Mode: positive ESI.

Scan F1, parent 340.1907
S [>20%]:
131.0494 [C9H7O+]	179.1296	112.0750 [C6H10NO+]	103.0536 [C8H7+]	164.1051 [C10H14NO+ (C11H12O2 lost)]	161.0588 [C10H9O2+ (C11H17NO lost)]	138.0897 [C8H12NO+]	135.0418 [C8H7O2+]	178.1230 [C11H16NO+ (C10H10O2 lost)]	340.1900 [precursor]
M [5-20%]:
133.0625 [C9H9O+]	159.0436 [C10H7O2+ (C11H19NO lost)]	129.0750	185.0620
What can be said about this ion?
Composition C21H26NO3+; not identified further. Class: Benzodioxoles. Observed at 552 s.

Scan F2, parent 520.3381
S [>20%]:
184.0726 [C5H15NO4P+]
M [5-20%]:
104.1063 [C5H14NO+]	520.3364 [precursor]	124.9987 [C2H6O4P+]	185.0746
W [<5%]:
502.3241	337.2704	258.1075
Annotation?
lysophosphatidylcholine; LPC 18:2; C26H50NO7P; [M+H]+. Observed at 529 s.

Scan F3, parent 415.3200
S [>20%]:
397.3094 [C27H41O2+ (H2O lost)]	238.1019	159.1158 [C12H15+]	398.3128	145.1005 [C11H13+]
M [5-20%]:
199.1467 [C15H19+]	213.1630 [C16H21+]	280.1478	255.2093 [C19H27+ (C8H16O3 lost)]	227.1785 [C17H23+ (C10H20O3 lost)]	147.1168 [C11H15+]	306.1284	107.0842 [C8H11+]	133.0999 [C10H13+]
What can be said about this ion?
Putatively trihydroxycholestanoic acid (C27H46O5, [M+H-2H2O]+): CC(CCCC(C)C1CCC2C3C(O)CC4CC(O)CCC4(C)C3CC(O)C12C)C(=O)O. (Lipids and lipid-like molecules > Steroids and steroid derivatives). Observed at 511 s.

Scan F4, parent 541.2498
S [>20%]:
422.2122	448.1910	292.1489 [C20H19FN+]	250.1018 [C17H13FN+]	380.1647	276.1174 [C19H15FN+]	423.2152
M [5-20%]:
449.1949	318.1281	276.0816	362.1540	318.1645 [C22H21FN+]	381.1667	293.1520
Annotation?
Composition C33H34FN2O4+; not identified further. Class: Pyrroles. Observed at 524 s.

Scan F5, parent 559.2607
S [>20%]:
440.2226	250.1020 [C17H13FN+]	441.2245	292.1486 [C20H19FN+]	380.1638	466.2002
M [5-20%]:
422.2103	276.1168 [C19H15FN+]	362.1529	293.1512	251.1045	467.2027	381.1669
W [<5%]:
442.2271
Annotation?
Ion C33H36FN2O5+, likely [M+H]+ of C33H35FN2O5; structure open. Class: Pyrroles. Observed at 491 s.

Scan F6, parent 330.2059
S [>20%]:
135.0432 [C8H7O2+ (C12H21NO lost)]	330.2049 [precursor]	131.0492 [C9H7O+ (C11H21NO2 lost)]
M [5-20%]:
98.0588 [C5H8NO+]	103.0535 [C8H7+]	136.0472	208.1669 [C13H22NO+ (C7H6O2 lost)]
W [<5%]:
133.0627 [C9H9O+ (C11H19NO2 lost)]	140.1082	167.1285	175.0735	105.0581	177.0883	132.0515
Which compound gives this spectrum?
Composition C20H28NO3+; not identified further. Observed at 542 s.

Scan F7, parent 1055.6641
S [>20%]:
492.3139 [C24H46NO9+]	528.3362	493.3160	510.3246 [C24H48NO10+]
M [5-20%]:
529.3368	339.2696 [C24H35O+]	511.3276	494.3206	236.0916 [C12H14NO4+]
W [<5%]:
321.2602 [C17H37O5+]	530.3430	175.1495	201.1626	340.2730
Best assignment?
Composition C62H91N2O12+; not identified further. Observed at 463 s.

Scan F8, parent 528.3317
S [>20%]:
492.3107 [C31H42NO4+ (2 H2O lost)]	339.2672 [C24H35O+ (C7H11NO5 lost)]	236.0909 [C12H14NO4+]	493.3132	215.1785 [C16H23+]	321.2566 [C24H33+]	147.1161 [C11H15+]	218.0802 [C12H12NO3+]
M [5-20%]:
229.1577 [C16H21O+]	211.1471 [C16H19+]	161.1316 [C12H17+]	201.1630 [C15H21+]	154.0493 [C7H8NO3+]	149.1316 [C11H17+]
What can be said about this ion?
Ion C31H46NO6+, likely [M+H]+ of C31H45NO6; structure open. Observed at 488 s.
Chance of each structure for C31H45NO6 [M+H]+: 18% CC(CCC(=O)Nc1ccc(O)c(C(=O)O)c1)C1CCC2C3CCC4CC(O)CCC4(C)C3CC(O)C12C (in silico) | 6% CC(CCC(=O)Nc1ccc(O)c(C(=O)O)c1)C1CCC2C3C(O)CC4CC(O)CCC4(C)C3CCC12C | 76% something else

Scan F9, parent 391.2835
S [>20%]:
309.2568 [C23H33+ (CH6O4 lost)]	145.1001 [C11H13+]	355.2620 [C24H35O2+ (2 H2O lost)]	149.1315 [C11H17+]	199.1473 [C15H19+ (C9H20O4 lost)]	215.1784 [C16H23+ (C8H16O4 lost)]	213.1622 [C16H21+ (C8H18O4 lost)]	337.2505 [C24H33O+ (3 H2O lost)]
M [5-20%]:
310.2599	201.1625 [C15H21+ (C9H18O4 lost)]	147.1162 [C11H15+]	159.1160 [C12H15+]	227.1778 [C17H23+ (C7H16O4 lost)]	161.1319 [C12H17+]
Best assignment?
C24H38O4, seen as [M+H]+. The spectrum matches 12-Ketolithocholic acid, CC(CCC(=O)O)C1CCC2C3CCC4CC(O)CCC4(C)C3CC(=O)C12C (MSI level 2). Belongs to Lipids and lipid-like molecules > Steroids and steroid derivatives. Observed at 468 s.

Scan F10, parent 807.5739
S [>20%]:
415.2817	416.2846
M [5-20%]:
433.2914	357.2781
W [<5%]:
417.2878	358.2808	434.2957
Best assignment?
Composition C48H80NaO8+; not identified further. Class: Steroids and steroid derivatives. Observed at 500 s.

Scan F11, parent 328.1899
S [>20%]:
131.0489 [C9H7O+ (C11H19NO2 lost)]	103.0538 [C8H7+]	161.0588 [C10H9O2+ (C10H17NO lost)]
M [5-20%]:
132.0511	152.1062 [C9H14NO+ (C11H12O2 lost)]	162.0630	167.1288
W [<5%]:
328.1881 [precursor]	135.0442 [C8H7O2+ (C12H19NO lost)]	104.0567	276.1466	161.0975	136.9303	255.0915
Best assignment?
Composition C20H26NO3+; not identified further. Class: Benzodioxoles. Observed at 536 s.

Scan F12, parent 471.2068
S [>20%]:
352.1693	378.1486	310.1225	250.1011 [C17H13FN+]	353.1727	311.1267
M [5-20%]:
379.1513	336.1000	309.1125	251.1056	290.1319 [C20H17FN+ (C9H11NO3 lost)]	292.1121	350.1566 [C22H21FNO2+ (C7H7NO lost)]	292.1483 [C20H19FN+ (C9H9NO3 lost)]
Best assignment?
Ion C29H28FN2O3+, likely [M+H]+ of C29H27FN2O3; structure open. Class: Pyrroles. Observed at 537 s.
Chance of each structure for C29H27FN2O3 [M+H]+: 18% CC(C)c1c(C(=O)Nc2ccccc2)c(-c2ccccc2)c(-c2ccc(F)cc2)n1CCC(=O)O (in silico) | 82% something else

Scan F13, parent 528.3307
S [>20%]:
492.3106 [C31H42NO4+ (2 H2O lost)]	339.2674 [C24H35O+ (C7H11NO5 lost)]	236.0899 [C12H14NO4+]	255.2107 [C19H27+]	161.1311 [C12H17+]	493.3103	218.0807 [C12H12NO3+]	177.1257 [C12H17O+]	201.1633 [C15H21+]	135.1156 [C10H15+]	149.1315 [C11H17+]	147.1171 [C11H15+]	321.2572 [C24H33+]	121.1011 [C9H13+]
What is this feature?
Ion C31H46NO6+, likely [M+H]+ of C31H45NO6; structure open. Class: Steroids and steroid derivatives. Observed at 473 s.
Chance of each structure for C31H45NO6 [M+H]+: 18% CC(CCC(=O)Nc1ccc(O)c(C(=O)O)c1)C1CCC2C3CCC4CC(O)CCC4(C)C3CC(O)C12C (in silico) | 6% CC(CCC(=O)Nc1ccc(O)c(C(=O)O)c1)C1CCC2C3C(O)CC4CC(O)CCC4(C)C3CCC12C | 76% something else

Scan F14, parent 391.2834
S [>20%]:
309.2568 [C23H33+ (CH6O4 lost)]	145.1003 [C11H13+]	355.2618 [C24H35O2+ (2 H2O lost)]	199.1471 [C15H19+ (C9H20O4 lost)]	215.1775 [C16H23+ (C8H16O4 lost)]	337.2508 [C24H33O+ (3 H2O lost)]	213.1626 [C16H21+ (C8H18O4 lost)]	149.1315 [C11H17+]
M [5-20%]:
201.1627 [C15H21+ (C9H18O4 lost)]	310.2583	159.1160 [C12H15+]	147.1158 [C11H15+]	161.1311 [C12H17+]	319.2405 [C24H31+ (H8O4 lost)]
Which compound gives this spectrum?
[M+H]+ of 12-Ketolithocholic acid (C24H38O4); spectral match. C12(C)CCC(O)CC1CCC1C2CC(=O)C2(C)C(C(C)CCC(=O)O)CCC12. Belongs to Steroids and steroid derivatives. Observed at 469 s.

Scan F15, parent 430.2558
S [>20%]:
430.2570 [precursor]	273.2197	123.1170 [C9H15+]	397.3099	147.1145	255.2099 [C19H27+ (C4H10NNaO5 lost)]	415.3231	271.2010 [C17H28NaO+ (C6H9NO4 lost)]	173.1288
M [5-20%]:
215.1799 [C16H23+]	161.1330 [C12H17+]	213.1635 [C16H21+]	264.1241 [C14H18NO4+ (C9H19NaO lost)]	124.0747 [C7H10NO+]
What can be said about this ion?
Ion C23H37NNaO5+, likely [M+Na]+ of C23H37NO5; structure open. Class: Benzene and substituted derivatives. Another ion of the same compound would help confirm this. Observed at 557 s.

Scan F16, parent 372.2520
S [>20%]:
123.0436 [C7H7O2+]	372.2520 [precursor]	131.0487 [C9H7O+]	175.0728 [C11H11O2+ (C12H23NO lost)]	137.0234 [C7H5O3+]
M [5-20%]:
149.0594 [C9H9O2+]	177.1258 [C12H17O+ (C11H17NO2 lost)]	163.0769	145.0634 [C10H9O+]	103.0546 [C8H7+]	107.0480 [C7H7O+]	161.0570	157.0625 [C11H9O+]	147.0769
Identity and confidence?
Composition C23H34NO3+; not identified further. Observed at 537 s.

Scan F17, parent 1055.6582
S [>20%]:
492.3127	510.3218	493.3145	528.3328
M [5-20%]:
511.3238	529.3347	339.2675 [C24H35O+]	494.3165
W [<5%]:
512.3262	340.2705	321.2569	530.3372
Identity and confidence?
Composition C62H91N2O12+; not identified further. Observed at 522 s.

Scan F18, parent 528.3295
S [>20%]:
492.3082 [C31H42NO4+ (2 H2O lost)]	339.2659 [C24H35O+ (C7H11NO5 lost)]	236.0898 [C12H14NO4+]	493.3109	215.1775 [C16H23+]	218.0795 [C12H12NO3+]	229.1563 [C16H21O+]	161.1311 [C12H17+]	321.2559 [C24H33+]	147.1152 [C11H15+]	201.1620 [C15H21+]	135.1161 [C10H15+]	211.1461 [C16H19+]
M [5-20%]:
133.1002 [C10H13+]
Which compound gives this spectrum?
Ion C31H46NO6+, likely [M+H]+ of C31H45NO6; structure open. Class: Steroids and steroid derivatives. Observed at 490 s.
Chance of each structure for C31H45NO6 [M+H]+: 18% CC(CCC(=O)Nc1ccc(O)c(C(=O)O)c1)C1CCC2C3CCC4CC(O)CCC4(C)C3CC(O)C12C (in silico) | 6% CC(CCC(=O)Nc1ccc(O)c(C(=O)O)c1)C1CCC2C3C(O)CC4CC(O)CCC4(C)C3CCC12C | 76% something else

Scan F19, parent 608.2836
S [>20%]:
492.3072 [C28H46NO4S+ (C3O5 lost)]	339.2649 [C24H35O+]	493.3103
M [5-20%]:
236.0892 [C12H14NO4+]	321.2550 [C24H33+]	215.1781 [C16H23+]	340.2682	229.1570 [C16H21O+]	149.1304 [C11H17+]	161.1306 [C12H17+]	201.1610 [C15H21+]	211.1454 [C16H19+]	147.1156 [C11H15+]	208.0598 [C10H10NO4+]
Which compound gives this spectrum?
Ion C31H46NO9S+, likely [M+H]+ of C31H45NO9S; structure open. Observed at 460 s.
Chance of each structure for C31H45NO9S [M+H]+: 21% CC(CCC(=O)Nc1ccc(O)c(C(=O)O)c1)C1CCC2C3CCC4CC(OS(=O)(=O)O)CCC4(C)C3CC(O)C12C (in silico) | 79% something else

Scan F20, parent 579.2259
S [>20%]:
579.2250 [precursor]	561.2163 [C33H31FN2NaO4+ (H2O lost)]	124.0831
M [5-20%]:
102.0657	133.0839	155.0123	177.1094	277.0922	492.3080	146.0942	166.0913	190.1217	339.2680	113.0588 [C6H9O2+]
What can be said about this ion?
Ion C33H33FN2NaO5+, likely [M+Na]+ of C33H33FN2O5; structure open. Class: Pyrroles. Another ion of the same compound would help confirm this. Observed at 511 s.

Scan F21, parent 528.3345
S [>20%]:
492.3118 [C31H42NO4+ (2 H2O lost)]	339.2679 [C24H35O+ (C7H11NO5 lost)]	493.3141	236.0911 [C12H14NO4+]	321.2569 [C24H33+]	215.1786 [C16H23+]
M [5-20%]:
340.2709	229.1581 [C16H21O+]	161.1317 [C12H17+]	211.1475 [C16H19+]	201.1631 [C15H21+]	218.0804 [C12H12NO3+]	147.1162 [C11H15+]	135.1164 [C10H15+]
What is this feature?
Composition C31H46NO6+; not identified further. Class: Steroids and steroid derivatives. Observed at 521 s.

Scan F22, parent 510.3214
S [>20%]:
492.3073 [C31H42NO4+ (H2O lost)]	236.0924 [C12H14NO4+]	339.2676 [C24H35O+ (C7H9NO4 lost)]	161.1306 [C12H17+]	321.2560 [C24H33+ (C7H11NO5 lost)]	159.1145 [C12H15+]	493.3113	215.1794 [C16H23+]	135.1157 [C10H15+]	227.1774 [C17H23+]	276.1215 [C15H18NO4+]	147.1136	201.1652	382.2009 [C23H28NO4+ (C8H16O lost)]
Which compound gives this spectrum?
Composition C31H44NO5+; not identified further. Class: Steroids and steroid derivatives. Observed at 522 s.

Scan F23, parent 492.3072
S [>20%]:
184.0713 [C5H15NO4P+]	136.0386 [C7H6NO2+]	236.0890 [C12H14NO4+]
M [5-20%]:
341.2816	149.1319 [C11H17+]	177.1245	163.1452	323.2691 [C17H40O3P+ (C7H7NO4 lost)]	135.1161 [C10H15+]	105.0689 [C8H9+]	165.0891 [C10H13O2+]	476.3076	107.0845 [C8H11+]	215.1752
What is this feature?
lysophosphatidylcholine; LPC 16:2; C24H46NO7P; [M+H]+. Observed at 514 s.

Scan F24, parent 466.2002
S [>20%]:
466.2007 [precursor]	306.1270 [C20H17FNO+ (C7H12O4 lost)]	276.0810 [C18H11FNO+ (C9H18O4 lost)]
M [5-20%]:
406.1790 [C25H25FNO3+ (C2H4O2 lost)]	362.1549	318.1284	320.1424 [C21H19FNO+ (C6H10O4 lost)]	302.0982	264.0800 [C17H11FNO+]	307.1296	363.1564	290.1331 [C20H17FN+ (C7H12O5 lost)]	292.1470 [C20H19FN+ (C7H10O5 lost)]	277.0839
Best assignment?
Ion C27H29FNO5+, likely [M+H]+ of C27H28FNO5; structure open. Observed at 477 s.
Chance of each structure: 8% CC(C)c1c(C(=O)O)c(-c2ccccc2)c(-c2ccc(F)cc2)n1CCC1CC(O)CC(=O)O1 as [M+H]+ | 7% CC(C)n1c(CCC2CC(O)CC(=O)O2)c(-c2ccc(F)cc2)c(-c2ccccc2)c1C(=O)O as [M+H]+ | 7% CC(C)c1c2c(c(-c3ccc(F)cc3)n1CCC(O)CC(O)CC(=O)O)-c1ccccc1C2=O as [M+H]+ (in silico) | 4% CC(C)c1c(C(=O)O)c(-c2ccccc2)c(-c2ccc(F)cc2)n1CCC(O)CC(O)CC(=O)O as [M+H-H2O]+ | 74% something else

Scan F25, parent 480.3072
S [>20%]:
339.2888 [C21H39O3+ (C2H8NO4P lost)]	165.0902 [C10H13O2+]	308.2920 [C20H38NO+ (C3H9O6P lost)]	340.2948
M [5-20%]:
166.0920	179.1062 [C11H15O2+]	191.1061 [C12H15O2+]	205.1202 [C13H17O2+]	145.1026	98.9828 [H4O4P+]	177.1126 [C8H17O4+]	137.1318 [C10H17+]	155.0126	341.2966
Best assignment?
LPE 18:1, C23H46NO7P, [M+H]+; lysophosphatidylethanolamine by its class-specific fragments. Observed at 558 s.

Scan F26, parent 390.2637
S [>20%]:
136.0385 [C7H6NO2+]	152.0329 [C7H6NO3+]	134.0220 [C7H4NO2+]	390.2613 [precursor]
M [5-20%]:
121.0999 [C9H13+]	232.0966 [C13H14NO3+ (C10H22O lost)]	236.0886 [C12H14NO4+ (C11H22 lost)]	154.0512	108.0443 [C6H6NO+]	218.0797 [C12H12NO3+ (C11H24O lost)]	204.0635 [C11H10NO3+ (C12H26O lost)]	137.0423	107.0841 [C8H11+]	149.1325 [C11H17+]
What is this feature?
Composition C23H36NO4+; not identified further. Class: Benzene and substituted derivatives. Observed at 557 s.

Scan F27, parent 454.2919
S [>20%]:
313.2728 [C19H37O3+ (C2H8NO4P lost)]
M [5-20%]:
282.2799 [C18H36NO+ (C3H9O6P lost)]	314.2769	121.1010 [C9H13+]	155.0087 [C3H8O5P+]	147.1168 [C11H15+]	149.1308 [C11H17+]	95.0839 [C7H11+]	133.0816	165.0897 [C10H13O2+]	136.0391 [C7H6NO2+]	289.1565	315.2755	189.1267 [C13H17O+]
Identity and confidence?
Level 3: LPE 16:0 | C21H44NO7P | [M+H]+. Observed at 542 s.

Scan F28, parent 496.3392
S [>20%]:
184.0728
M [5-20%]:
104.1065 [C5H14NO+]	496.3385 [precursor]	185.0744	124.9989 [C2H6O4P+]
W [<5%]:
313.2730 [C19H37O3+ (C5H14NO4P lost)]	478.3269 [C24H49NO6P+ (H2O lost)]	258.1096	166.0609
What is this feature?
Lipid: LPC 16:0 (C24H50NO7P, [M+H]+). Observed at 549 s.

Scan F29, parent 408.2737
S [>20%]:
136.0386 [C7H6NO2+]	390.2621 [C23H36NO4+ (H2O lost)]	372.2514 [C23H34NO3+ (2 H2O lost)]	154.0496 [C7H8NO3+]	152.0333 [C7H6NO3+]	391.2644
M [5-20%]:
218.0799 [C12H12NO3+ (C11H26O2 lost)]	232.0959	204.0645 [C11H10NO3+]	134.0231 [C7H4NO2+]	180.0283 [C8H6NO4+]	250.1060 [C13H16NO4+ (C10H22O lost)]	246.1120	219.2102 [C16H27+ (C7H11NO5 lost)]
Identity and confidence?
Ion C23H38NO5+, likely [M+H]+ of C23H37NO5; structure open. Class: Benzene and substituted derivatives. Observed at 557 s.
Chance of each structure for C23H37NO5 [M+H]+: 15% O=C(CCCCCCCCCCCCCCCO)Nc1ccc(O)c(C(=O)O)c1 (in silico) | 85% something else

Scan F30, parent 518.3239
S [>20%]:
184.0731
M [5-20%]:
104.1065 [C5H14NO+]	518.3236 [precursor]	124.9991 [C2H6O4P+]	185.0759
W [<5%]:
258.1082	500.3120
Best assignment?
lysophosphatidylcholine; LPC 18:3; C26H48NO7P; [M+H]+. Observed at 501 s.

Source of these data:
Listed for the study as a whole: Homo sapiens, Rattus norvegicus
Instrument: maXis
Preparation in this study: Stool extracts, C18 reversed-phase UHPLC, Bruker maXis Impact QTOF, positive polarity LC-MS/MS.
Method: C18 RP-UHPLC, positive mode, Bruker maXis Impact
Material: stool
Study: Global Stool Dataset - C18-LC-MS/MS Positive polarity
Keywords: Stool
Repository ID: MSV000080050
